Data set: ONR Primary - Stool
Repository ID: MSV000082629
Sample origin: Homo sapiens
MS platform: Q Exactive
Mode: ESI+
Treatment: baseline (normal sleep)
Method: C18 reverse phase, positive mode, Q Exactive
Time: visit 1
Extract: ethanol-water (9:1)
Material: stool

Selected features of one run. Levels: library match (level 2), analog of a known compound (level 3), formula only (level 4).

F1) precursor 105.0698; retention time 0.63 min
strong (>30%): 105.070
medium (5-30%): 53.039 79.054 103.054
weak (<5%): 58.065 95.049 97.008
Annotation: Main product ions: 79.054 C6H7+, 53.039 C4H5+. The ion is C8H9+.

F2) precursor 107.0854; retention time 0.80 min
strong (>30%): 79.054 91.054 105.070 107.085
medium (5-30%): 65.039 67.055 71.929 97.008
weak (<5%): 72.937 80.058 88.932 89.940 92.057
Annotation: Main product ions: 91.054 C7H7+, 79.054 C6H7+, 67.055 C5H7+, 65.039 C5H5+. The ion is C8H11+.

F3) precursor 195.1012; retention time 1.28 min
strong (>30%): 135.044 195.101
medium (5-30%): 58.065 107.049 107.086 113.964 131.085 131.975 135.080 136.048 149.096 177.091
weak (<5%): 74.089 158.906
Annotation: Fragments: 177.091 C11H13O2+, 149.096 C10H13O+, 135.044 C8H7O2+, 107.086 C8H11+. The ion is C11H15O3+.

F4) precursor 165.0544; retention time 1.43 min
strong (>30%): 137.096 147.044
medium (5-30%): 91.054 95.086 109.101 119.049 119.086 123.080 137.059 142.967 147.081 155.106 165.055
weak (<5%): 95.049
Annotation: Main product ions: 147.044 C9H7O2+, 119.049 C8H7O+, 91.054 C7H7+. The ion is C9H9O3+.

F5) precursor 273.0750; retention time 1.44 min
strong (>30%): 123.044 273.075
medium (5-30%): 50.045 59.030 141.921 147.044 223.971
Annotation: The ion is C15H13O5+.
Possible structures for C15H12O5 [M+H]+ (probability): 0.11 Oc1ccc2c(c1)OC2CC1Oc2cc(O)cc(O)c21 | 0.04 3-(1,3-benzodioxol-5-yl)-1,3-dihydro-2-benzofuran-4,6-diol, Oc1cc(O)c2c(c1)COC2c1ccc2c(c1)OCO2 | 0.04 3-(3,5-dihydroxyphenyl)-4H-chromene-5,7-diol, Oc1cc(O)cc(C2=COc3cc(O)cc(O)c3C2)c1 | 0.81 something else

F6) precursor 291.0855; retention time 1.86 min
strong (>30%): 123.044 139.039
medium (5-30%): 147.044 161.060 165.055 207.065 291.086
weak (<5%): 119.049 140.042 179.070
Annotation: Main product ions: 147.044 C9H7O2+, 139.039 C7H7O3+, 123.044 C7H7O2+. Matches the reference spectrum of epicatechin. Formula C15H14O6, ion [M+H]+, structure Oc1cc(O)c2c(c1)OC(c1ccc(O)c(O)c1)C(O)C2. The spectrum does not separate it from 3`,4,4`,5,7-Pentahydroxyflavan (Oc1cc(O)c2c(c1)OC(c1ccc(O)c(O)c1)CC2O).

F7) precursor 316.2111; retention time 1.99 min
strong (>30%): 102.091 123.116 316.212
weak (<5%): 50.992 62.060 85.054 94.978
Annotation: Fragments: 123.116 C9H15+, 102.091 C5H12NO+, 62.060 C2H8NO+. Likely formula C16H29NO5 ([M+H]+, ion C16H30NO5+).
Possible structures for C16H29NO5 [M+H]+ (probability): 0.10 COC(=O)CCC(=O)OCCN1C(C)(C)CC(O)CC1(C)C | 0.04 CC1(C)CC(OC(=O)CCCC(=O)O)CC(C)(C)N1CCO (in silico) | 0.04 COC(=O)CCC(=O)OC1CC(C)(C)N(CCO)C(C)(C)C1 (in silico) | 0.82 something else

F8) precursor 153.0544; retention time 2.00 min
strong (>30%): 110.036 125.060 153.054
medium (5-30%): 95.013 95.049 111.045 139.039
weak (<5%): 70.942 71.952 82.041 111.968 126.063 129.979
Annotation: The ion is C8H9O3+.

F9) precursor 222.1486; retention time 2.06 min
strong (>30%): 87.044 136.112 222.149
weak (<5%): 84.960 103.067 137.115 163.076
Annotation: The ion is C13H20NO2+.

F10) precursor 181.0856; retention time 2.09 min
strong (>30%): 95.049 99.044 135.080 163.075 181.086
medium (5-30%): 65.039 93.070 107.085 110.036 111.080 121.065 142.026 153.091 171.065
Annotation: Assigned ions: 163.075 C10H11O2+, 135.080 C9H11O+. The ion is C10H13O3+.

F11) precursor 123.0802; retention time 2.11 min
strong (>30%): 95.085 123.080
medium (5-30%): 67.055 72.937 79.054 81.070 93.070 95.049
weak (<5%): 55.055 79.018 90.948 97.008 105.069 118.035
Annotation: The ion is C8H11O+.

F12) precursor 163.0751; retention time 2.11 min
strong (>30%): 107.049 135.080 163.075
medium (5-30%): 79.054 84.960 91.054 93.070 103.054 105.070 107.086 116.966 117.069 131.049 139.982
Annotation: Main product ions: 135.080 C9H11O+, 107.049 C7H7O+. The ion is C10H11O2+.

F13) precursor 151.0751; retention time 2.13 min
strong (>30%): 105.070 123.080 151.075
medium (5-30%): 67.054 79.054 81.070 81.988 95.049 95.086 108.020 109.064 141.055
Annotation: The ion is C9H11O2+. Possibly formed in the source.

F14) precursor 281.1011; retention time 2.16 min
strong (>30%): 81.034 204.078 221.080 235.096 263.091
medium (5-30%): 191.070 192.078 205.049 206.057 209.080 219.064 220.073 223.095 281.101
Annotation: Peaks explained: 263.091 C14H15O5+, 81.034 C5H5O+. The ion is C14H17O6+.

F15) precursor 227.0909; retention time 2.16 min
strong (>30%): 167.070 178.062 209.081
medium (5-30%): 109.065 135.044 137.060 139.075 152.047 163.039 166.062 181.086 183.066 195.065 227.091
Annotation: Peaks explained: 209.081 C11H13O4+, 167.070 C9H11O3+. The ion is C11H15O5+.

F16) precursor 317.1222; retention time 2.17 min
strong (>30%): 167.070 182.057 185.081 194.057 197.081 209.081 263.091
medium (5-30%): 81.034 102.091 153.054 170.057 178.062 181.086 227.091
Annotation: Assigned ions: 209.081 C11H13O4+, 197.081 C10H13O4+, 185.081 C9H13O4+, 167.070 C9H11O3+. Likely formula C14H20O8 ([M+H]+, ion C14H21O8+).

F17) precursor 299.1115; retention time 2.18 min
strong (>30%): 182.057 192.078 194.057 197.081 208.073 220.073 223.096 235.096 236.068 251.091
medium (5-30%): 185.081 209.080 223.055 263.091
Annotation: The ion is C14H19O7+.

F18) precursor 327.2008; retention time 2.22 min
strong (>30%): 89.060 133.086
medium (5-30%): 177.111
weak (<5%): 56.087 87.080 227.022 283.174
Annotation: Best structure, with high confidence: heptaethylene glycol, OCCOCCOCCOCCOCCOCCOCCO (C14H30O8, [M+H]+). Class: Organooxygen compounds.
Possible structures for C14H30O8 [M+H]+ (probability): 0.98 heptaethylene glycol, OCCOCCOCCOCCOCCOCCOCCO | 0.02 something else

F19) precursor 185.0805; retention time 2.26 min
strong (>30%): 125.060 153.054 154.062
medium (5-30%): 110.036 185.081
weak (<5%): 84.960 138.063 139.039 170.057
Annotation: Losses: CH4O (methanol) to 153.054. [M+H]+ of 3,4,5-Trimethoxyphenol (C9H12O4); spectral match. COc1cc(O)cc(OC)c1OC

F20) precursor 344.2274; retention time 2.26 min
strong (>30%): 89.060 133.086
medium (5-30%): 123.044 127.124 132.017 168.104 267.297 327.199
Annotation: Best structure, with high confidence: heptaethylene glycol, OCCOCCOCCOCCOCCOCCOCCO (C14H30O8, [M+NH4]+). Class: Organooxygen compounds.
Possible structures for C14H30O8 [M+NH4]+ (probability): 0.93 heptaethylene glycol, OCCOCCOCCOCCOCCOCCOCCO | 0.07 something else
